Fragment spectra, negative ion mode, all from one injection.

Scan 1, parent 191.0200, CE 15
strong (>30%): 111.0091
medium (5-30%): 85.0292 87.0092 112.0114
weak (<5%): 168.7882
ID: [M-H]- of Citric acid (C6H8O7); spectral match. O=C(O)CC(O)(CC(=O)O)C(=O)O. (Carboxylic acids and derivatives). RT 1.0 min.
Annotated peaks: 85.0292: C4H5O2-; 87.0092: C3H3O3-; 111.0091: C5H3O3-

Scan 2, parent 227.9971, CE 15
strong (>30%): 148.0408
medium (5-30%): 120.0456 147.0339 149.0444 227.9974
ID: Likely formula C8H7NO5S ([M-H]-, ion C8H6NO5S-). Confidence 0.99. RT 1.1 min.
Annotated peaks: 120.0456: C7H6NO-; 148.0408: C8H6NO2-; 227.9974: precursor
Ranked candidates for C8H7NO5S [M-H]-: (2-oxo-1,3-dihydroindol-5-yl) hydrogen sulfate, O=C1Cc2cc(OS(=O)(=O)O)ccc2N1, p=0.22; (5-hydroxy-1H-indol-6-yl) hydrogen sulfate, O=S(=O)(O)Oc1cc2[nH]ccc2cc1O, p=0.07; O=C1Cc2ccc(OS(=O)(=O)O)cc2N1 (in silico), p=0.04; other, p=0.67

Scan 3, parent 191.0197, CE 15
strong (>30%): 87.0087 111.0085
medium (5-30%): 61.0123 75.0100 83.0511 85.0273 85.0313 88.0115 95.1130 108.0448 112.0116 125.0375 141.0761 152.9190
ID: [M-H]- of C6H8O7: Citric acid, O=C(O)CC(O)(CC(=O)O)C(=O)O, or an isomer much like it. Class: Carboxylic acids and derivatives. Confidence 0.95. RT 1.1 min.
Annotated peaks: 75.0100: C2H3O3-; 87.0087: C3H3O3-; 111.0085: C5H3O3-
Ranked candidates for C6H8O7 [M-H]-: Citric acid, O=C(O)CC(O)(CC(=O)O)C(=O)O, p=0.44; 4,5-dehydro-glucuronic acid, O=C(O)C1=C(O)C(O)C(O)C(O)O1, p=0.04; 2-(dioxiran-3-ylmethyl)-2-hydroxybutanedioic acid, O=C(O)CC(O)(CC1OO1)C(=O)O, p=0.04; other, p=0.48

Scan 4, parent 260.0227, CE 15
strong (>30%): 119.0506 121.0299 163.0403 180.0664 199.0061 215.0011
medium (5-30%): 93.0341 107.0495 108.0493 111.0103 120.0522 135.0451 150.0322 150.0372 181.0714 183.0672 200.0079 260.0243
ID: The ion is C9H10NO6S-. Class: Carboxylic acids and derivatives. Confidence 1.00. RT 1.2 min.
Annotated peaks: 93.0341: C6H5O-; 107.0495: C7H7O-; 119.0506: C8H7O-; 121.0299: C7H5O2-; 135.0451: C8H7O2-; 163.0403: C9H7O3-; 180.0664: C9H10NO3-; 199.0061: C8H7O4S-; 215.0011: C8H7O5S-; 260.0243: precursor

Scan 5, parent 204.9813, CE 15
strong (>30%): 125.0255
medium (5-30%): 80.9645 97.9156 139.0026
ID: Likely formula C6H6O6S ([M-H]-, ion C6H5O6S-). Confidence 0.95. RT 1.2 min.
Annotated peaks: 80.9645: HO3S-; 125.0255: C6H5O3-
Ranked candidates for C6H6O6S [M-H]-: 3-Hydroxy-2-methyl-4-pyrone sulfate, Cc1occc(=O)c1OS(=O)(=O)O, p=0.36; other, p=0.64

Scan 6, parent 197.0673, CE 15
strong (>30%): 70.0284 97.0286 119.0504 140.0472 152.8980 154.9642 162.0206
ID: The ion is C7H9N4O3-. May be an in-source fragment. Confidence 0.95. RT 1.3 min.
Annotated peaks: 97.0286: C5H5O2-; 140.0472: C5H6N3O2-

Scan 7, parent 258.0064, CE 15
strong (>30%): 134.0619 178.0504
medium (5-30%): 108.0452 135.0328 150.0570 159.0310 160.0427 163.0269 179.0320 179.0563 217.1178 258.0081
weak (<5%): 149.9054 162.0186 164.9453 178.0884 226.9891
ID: Likely formula C9H9NO6S ([M-H]-, ion C9H8NO6S-). Confidence 0.94. RT 1.6 min.
Annotated peaks: 108.0452: C6H6NO-; 134.0619: C8H8NO-; 150.0570: C8H8NO2-; 159.0310: C6H7O5-; 178.0504: C9H8NO3-; 258.0081: precursor

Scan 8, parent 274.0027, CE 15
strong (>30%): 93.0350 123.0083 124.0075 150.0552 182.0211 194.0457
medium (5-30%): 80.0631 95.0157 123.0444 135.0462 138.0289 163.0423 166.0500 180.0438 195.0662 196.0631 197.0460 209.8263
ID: The ion is C9H8NO7S-. Confidence 0.97. RT 2.0 min.
Annotated peaks: 93.0350: C6H5O-; 123.0444: C7H7O2-; 135.0462: C8H7O2-; 150.0552: C8H8NO2-; 166.0500: C8H8NO3-; 194.0457: C9H8NO4-

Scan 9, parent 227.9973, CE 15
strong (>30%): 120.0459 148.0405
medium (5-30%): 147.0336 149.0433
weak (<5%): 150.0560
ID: Likely formula C8H7NO5S ([M-H]-, ion C8H6NO5S-). Confidence 0.99. RT 2.0 min.
Annotated peaks: 120.0459: C7H6NO-; 148.0405: C8H6NO2-
Ranked candidates for C8H7NO5S [M-H]-: (2-oxo-1,3-dihydroindol-5-yl) hydrogen sulfate, O=C1Cc2cc(OS(=O)(=O)O)ccc2N1, p=0.22; (5-hydroxy-1H-indol-6-yl) hydrogen sulfate, O=S(=O)(O)Oc1cc2[nH]ccc2cc1O, p=0.07; O=C1Cc2ccc(OS(=O)(=O)O)cc2N1 (in silico), p=0.04; other, p=0.67

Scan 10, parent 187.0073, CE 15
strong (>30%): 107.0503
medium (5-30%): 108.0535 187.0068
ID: The ion is C7H7O4S-. Class: Organic sulfuric acids and derivatives. Confidence 1.00. RT 3.0 min.
Annotated peaks: 107.0503: C7H7O-; 187.0068: precursor

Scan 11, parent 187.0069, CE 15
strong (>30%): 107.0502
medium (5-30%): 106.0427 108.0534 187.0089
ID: The ion is C7H7O4S-. Class: Organic sulfuric acids and derivatives. Confidence 1.00. RT 3.1 min.
Annotated peaks: 107.0502: C7H7O-; 187.0089: precursor

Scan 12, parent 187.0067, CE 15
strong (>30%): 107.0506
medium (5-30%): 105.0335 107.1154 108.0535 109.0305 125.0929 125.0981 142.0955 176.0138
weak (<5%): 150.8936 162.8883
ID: Likely formula C7H8O4S ([M-H]-, ion C7H7O4S-). Confidence 0.95. RT 3.6 min.
Annotated peaks: 105.0335: C7H5O-; 107.0506: C7H7O-; 109.0305: C6H5O2-
Ranked candidates for C7H8O4S [M-H]-: (3-methylphenyl) hydrogen sulfate, Cc1cccc(OS(=O)(=O)O)c1, p=0.15; o-cresol sulfate, Cc1ccccc1OS(=O)(=O)O, p=0.11; p-Cresol sulfate, Cc1ccc(OS(=O)(=O)O)cc1, p=0.08; other, p=0.66

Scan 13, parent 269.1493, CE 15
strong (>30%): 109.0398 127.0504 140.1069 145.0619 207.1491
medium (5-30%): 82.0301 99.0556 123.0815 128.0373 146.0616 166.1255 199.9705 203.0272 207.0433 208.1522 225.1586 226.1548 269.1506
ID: Likely formula C13H22N2O4 ([M-H]-, ion C13H21N2O4-). Class: Carboxylic acids and derivatives. Confidence 0.97. RT 4.5 min.
Annotated peaks: 82.0301: C4H4NO-; 99.0556: C4H7N2O-; 109.0398: C5H5N2O-; 123.0815: C8H11O-; 127.0504: C5H7N2O2-; 140.1069: C8H14NO-; 145.0619: C5H9N2O3-; 146.0616: C9H8NO-; 207.1491: C12H19N2O-; 269.1506: precursor

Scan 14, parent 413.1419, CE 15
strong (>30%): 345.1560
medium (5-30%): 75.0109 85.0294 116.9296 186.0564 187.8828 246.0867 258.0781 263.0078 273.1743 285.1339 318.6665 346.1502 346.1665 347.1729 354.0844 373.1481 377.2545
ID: The ion is C17H26NaO10-. This ion alone may not settle the call. Confidence 0.97. RT 4.7 min.
Annotated peaks: 85.0294: C4H5O2-

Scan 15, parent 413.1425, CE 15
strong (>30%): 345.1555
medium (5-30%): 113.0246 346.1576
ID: The ion is C17H26NaO10-. This ion alone may not settle the call. Confidence 0.97. RT 4.9 min.
Annotated peaks: 113.0246: C5H5O3-

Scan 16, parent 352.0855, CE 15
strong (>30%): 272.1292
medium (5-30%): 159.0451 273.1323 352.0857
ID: Likely formula C16H19NO6S ([M-H]-, ion C16H18NO6S-). Confidence 0.95. RT 6.7 min.
Annotated peaks: 159.0451: C10H7O2-; 272.1292: C16H18NO3-; 352.0857: precursor

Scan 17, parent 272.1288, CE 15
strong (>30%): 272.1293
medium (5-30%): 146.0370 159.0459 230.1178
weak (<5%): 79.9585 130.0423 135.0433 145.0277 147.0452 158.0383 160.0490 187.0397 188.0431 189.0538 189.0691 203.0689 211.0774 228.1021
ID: The ion is C16H18NO3-. Confidence 1.00. RT 6.7 min.
Annotated peaks: 147.0452: C9H7O2-; 159.0459: C10H7O2-; 187.0397: C11H7O3-; 211.0774: C14H11O2-; 228.1021: C14H14NO2-; 230.1178: C14H16NO2-; 272.1293: precursor

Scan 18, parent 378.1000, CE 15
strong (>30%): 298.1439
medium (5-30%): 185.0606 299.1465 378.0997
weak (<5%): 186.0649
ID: Likely formula C18H21NO6S ([M-H]-, ion C18H20NO6S-). Confidence 0.97. RT 7.2 min.
Annotated peaks: 185.0606: C12H9O2-; 298.1439: C18H20NO3-; 378.0997: precursor

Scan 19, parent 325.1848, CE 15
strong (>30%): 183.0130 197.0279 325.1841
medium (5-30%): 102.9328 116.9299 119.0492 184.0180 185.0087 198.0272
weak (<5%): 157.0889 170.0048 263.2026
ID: Likely formula C18H30O3S ([M-H]-, ion C18H29O3S-). Class: Benzene and substituted derivatives. Confidence 0.95. RT 7.6 min.
Annotated peaks: 119.0492: C8H7O-; 183.0130: C8H7O3S-; 197.0279: C9H9O3S-; 263.2026: C17H27O2-; 325.1841: precursor
Ranked candidates for C18H30O3S [M-H]-: 4-dodecan-6-ylbenzenesulfonic acid, CCCCCCC(CCCCC)c1ccc(S(=O)(=O)O)cc1, p=0.24; 4-dodecan-3-ylbenzenesulfonic acid, CCCCCCCCCC(CC)c1ccc(S(=O)(=O)O)cc1, p=0.13; 4-dodecan-5-ylbenzenesulfonic acid, CCCCCCCC(CCCC)c1ccc(S(=O)(=O)O)cc1, p=0.11; Dodecylbenzenesulfonic acid, CCCCCCCCCCCCc1ccc(S(=O)(=O)O)cc1, p=0.05; 4-dodecan-4-ylbenzenesulfonic acid, CCCCCCCCC(CCC)c1ccc(S(=O)(=O)O)cc1, p=0.04; other, p=0.43

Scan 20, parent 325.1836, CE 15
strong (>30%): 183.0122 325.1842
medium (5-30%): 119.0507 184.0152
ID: Likely formula C18H30O3S ([M-H]-, ion C18H29O3S-). Class: Benzene and substituted derivatives. Confidence 0.99. RT 8.1 min.
Annotated peaks: 119.0507: C8H7O-; 183.0122: C8H7O3S-; 325.1842: precursor
Ranked candidates for C18H30O3S [M-H]-: 4-dodecan-6-ylbenzenesulfonic acid, CCCCCCC(CCCCC)c1ccc(S(=O)(=O)O)cc1, p=0.24; 4-dodecan-3-ylbenzenesulfonic acid, CCCCCCCCCC(CC)c1ccc(S(=O)(=O)O)cc1, p=0.13; 4-dodecan-5-ylbenzenesulfonic acid, CCCCCCCC(CCCC)c1ccc(S(=O)(=O)O)cc1, p=0.11; Dodecylbenzenesulfonic acid, CCCCCCCCCCCCc1ccc(S(=O)(=O)O)cc1, p=0.05; 4-dodecan-4-ylbenzenesulfonic acid, CCCCCCCCC(CCC)c1ccc(S(=O)(=O)O)cc1, p=0.04; other, p=0.43

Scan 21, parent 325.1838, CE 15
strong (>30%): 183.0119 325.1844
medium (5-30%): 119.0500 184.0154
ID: Likely formula C18H30O3S ([M-H]-, ion C18H29O3S-). Class: Benzene and substituted derivatives. Confidence 0.99. RT 8.2 min.
Annotated peaks: 119.0500: C8H7O-; 183.0119: C8H7O3S-; 325.1844: precursor
Ranked candidates for C18H30O3S [M-H]-: 4-dodecan-6-ylbenzenesulfonic acid, CCCCCCC(CCCCC)c1ccc(S(=O)(=O)O)cc1, p=0.24; 4-dodecan-3-ylbenzenesulfonic acid, CCCCCCCCCC(CC)c1ccc(S(=O)(=O)O)cc1, p=0.13; 4-dodecan-5-ylbenzenesulfonic acid, CCCCCCCC(CCCC)c1ccc(S(=O)(=O)O)cc1, p=0.11; Dodecylbenzenesulfonic acid, CCCCCCCCCCCCc1ccc(S(=O)(=O)O)cc1, p=0.05; 4-dodecan-4-ylbenzenesulfonic acid, CCCCCCCCC(CCC)c1ccc(S(=O)(=O)O)cc1, p=0.04; other, p=0.43

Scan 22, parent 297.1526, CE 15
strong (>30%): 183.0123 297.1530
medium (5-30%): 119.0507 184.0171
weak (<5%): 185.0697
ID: Likely formula C16H26O3S ([M-H]-, ion C16H25O3S-). Class: Benzene and substituted derivatives. Confidence 0.97. RT 10.6 min.
Annotated peaks: 119.0507: C8H7O-; 183.0123: C8H7O3S-; 297.1530: precursor
Ranked candidates for C16H26O3S [M-H]-: 4-decan-3-ylbenzenesulfonic acid, CCCCCCCC(CC)c1ccc(S(=O)(=O)O)cc1, p=0.18; 4-decan-2-ylbenzenesulfonic acid, CCCCCCCCC(C)c1ccc(S(=O)(=O)O)cc1, p=0.07; 4-decylbenzenesulfonic acid, CCCCCCCCCCc1ccc(S(=O)(=O)O)cc1, p=0.05; 4-decan-5-ylbenzenesulfonic acid, CCCCCC(CCCC)c1ccc(S(=O)(=O)O)cc1, p=0.04; C10-LAS, CCCCCCC(CCC)c1ccc(S(=O)(=O)O)cc1, p=0.04; other, p=0.62

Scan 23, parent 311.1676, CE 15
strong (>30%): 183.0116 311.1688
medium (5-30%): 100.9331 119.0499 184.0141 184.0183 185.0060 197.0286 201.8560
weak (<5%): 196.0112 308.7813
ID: Likely formula C17H28O3S ([M-H]-, ion C17H27O3S-). Class: Benzene and substituted derivatives. Confidence 0.97. RT 12.6 min.
Annotated peaks: 119.0499: C8H7O-; 183.0116: C8H7O3S-; 197.0286: C9H9O3S-; 311.1688: precursor
Ranked candidates for C17H28O3S [M-H]-: 4-undecylbenzenesulfonic acid, CCCCCCCCCCCc1ccc(S(=O)(=O)O)cc1, p=0.13; 4-undecan-3-ylbenzenesulfonic acid, CCCCCCCCC(CC)c1ccc(S(=O)(=O)O)cc1, p=0.04; C11-LAS, CCCCCCC(CCCC)c1ccc(S(=O)(=O)O)cc1, p=0.03; other, p=0.80

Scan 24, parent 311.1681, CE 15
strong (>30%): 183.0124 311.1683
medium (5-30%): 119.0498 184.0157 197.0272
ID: Likely formula C17H28O3S ([M-H]-, ion C17H27O3S-). Confidence 0.98. RT 12.8 min.
Annotated peaks: 119.0498: C8H7O-; 183.0124: C8H7O3S-; 197.0272: C9H9O3S-; 311.1683: precursor
Ranked candidates for C17H28O3S [M-H]-: 4-undecan-3-ylbenzenesulfonic acid, CCCCCCCCC(CC)c1ccc(S(=O)(=O)O)cc1, p=0.13; 4-undecan-6-ylbenzenesulfonic acid, CCCCCC(CCCCC)c1ccc(S(=O)(=O)O)cc1, p=0.11; C11-LAS, CCCCCCC(CCCC)c1ccc(S(=O)(=O)O)cc1, p=0.07; 4-undecan-2-ylbenzenesulfonic acid, CCCCCCCCCC(C)c1ccc(S(=O)(=O)O)cc1, p=0.07; other, p=0.62

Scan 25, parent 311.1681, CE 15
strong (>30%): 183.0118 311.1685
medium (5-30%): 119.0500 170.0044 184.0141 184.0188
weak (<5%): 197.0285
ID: Likely formula C17H28O3S ([M-H]-, ion C17H27O3S-). Confidence 0.97. RT 13.0 min.
Annotated peaks: 119.0500: C8H7O-; 183.0118: C8H7O3S-; 197.0285: C9H9O3S-; 311.1685: precursor
Ranked candidates for C17H28O3S [M-H]-: 4-undecan-3-ylbenzenesulfonic acid, CCCCCCCCC(CC)c1ccc(S(=O)(=O)O)cc1, p=0.13; 4-undecan-6-ylbenzenesulfonic acid, CCCCCC(CCCCC)c1ccc(S(=O)(=O)O)cc1, p=0.11; C11-LAS, CCCCCCC(CCCC)c1ccc(S(=O)(=O)O)cc1, p=0.07; 4-undecan-2-ylbenzenesulfonic acid, CCCCCCCCCC(C)c1ccc(S(=O)(=O)O)cc1, p=0.07; other, p=0.62

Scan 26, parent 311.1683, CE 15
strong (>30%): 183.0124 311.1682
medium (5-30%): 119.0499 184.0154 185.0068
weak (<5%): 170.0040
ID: Likely formula C17H28O3S ([M-H]-, ion C17H27O3S-). Confidence 0.99. RT 13.1 min.
Annotated peaks: 119.0499: C8H7O-; 183.0124: C8H7O3S-; 311.1682: precursor
Ranked candidates for C17H28O3S [M-H]-: 4-undecan-3-ylbenzenesulfonic acid, CCCCCCCCC(CC)c1ccc(S(=O)(=O)O)cc1, p=0.13; 4-undecan-6-ylbenzenesulfonic acid, CCCCCC(CCCCC)c1ccc(S(=O)(=O)O)cc1, p=0.11; C11-LAS, CCCCCCC(CCCC)c1ccc(S(=O)(=O)O)cc1, p=0.07; 4-undecan-2-ylbenzenesulfonic acid, CCCCCCCCCC(C)c1ccc(S(=O)(=O)O)cc1, p=0.07; other, p=0.62

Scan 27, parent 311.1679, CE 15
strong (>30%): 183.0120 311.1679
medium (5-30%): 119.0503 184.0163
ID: Likely formula C17H28O3S ([M-H]-, ion C17H27O3S-). Class: Benzene and substituted derivatives. Confidence 0.98. RT 13.4 min.
Annotated peaks: 119.0503: C8H7O-; 183.0120: C8H7O3S-; 311.1679: precursor
Ranked candidates for C17H28O3S [M-H]-: 4-undecan-3-ylbenzenesulfonic acid, CCCCCCCCC(CC)c1ccc(S(=O)(=O)O)cc1, p=0.13; 4-undecan-6-ylbenzenesulfonic acid, CCCCCC(CCCCC)c1ccc(S(=O)(=O)O)cc1, p=0.11; C11-LAS, CCCCCCC(CCCC)c1ccc(S(=O)(=O)O)cc1, p=0.07; 4-undecan-2-ylbenzenesulfonic acid, CCCCCCCCCC(C)c1ccc(S(=O)(=O)O)cc1, p=0.07; other, p=0.62

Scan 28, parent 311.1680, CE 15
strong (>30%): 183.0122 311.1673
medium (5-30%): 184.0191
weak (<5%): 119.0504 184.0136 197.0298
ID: Likely formula C17H28O3S ([M-H]-, ion C17H27O3S-). Class: Benzene and substituted derivatives. Confidence 0.99. RT 13.5 min.
Annotated peaks: 119.0504: C8H7O-; 183.0122: C8H7O3S-; 311.1673: precursor
Ranked candidates for C17H28O3S [M-H]-: 4-undecylbenzenesulfonic acid, CCCCCCCCCCCc1ccc(S(=O)(=O)O)cc1, p=0.20; other, p=0.80

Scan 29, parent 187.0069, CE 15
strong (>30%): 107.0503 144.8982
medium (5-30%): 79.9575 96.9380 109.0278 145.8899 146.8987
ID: Likely formula C7H8O4S ([M-H]-, ion C7H7O4S-). Confidence 0.93. RT 14.1 min.
Annotated peaks: 107.0503: C7H7O-
Ranked candidates for C7H8O4S [M-H]-: p-Cresol sulfate, Cc1ccc(OS(=O)(=O)O)cc1, p=0.47; o-cresol sulfate, Cc1ccccc1OS(=O)(=O)O, p=0.15; (3-methylphenyl) hydrogen sulfate, Cc1cccc(OS(=O)(=O)O)c1, p=0.05; other, p=0.33

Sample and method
Acquired on: Waters SYNAPT G2-S
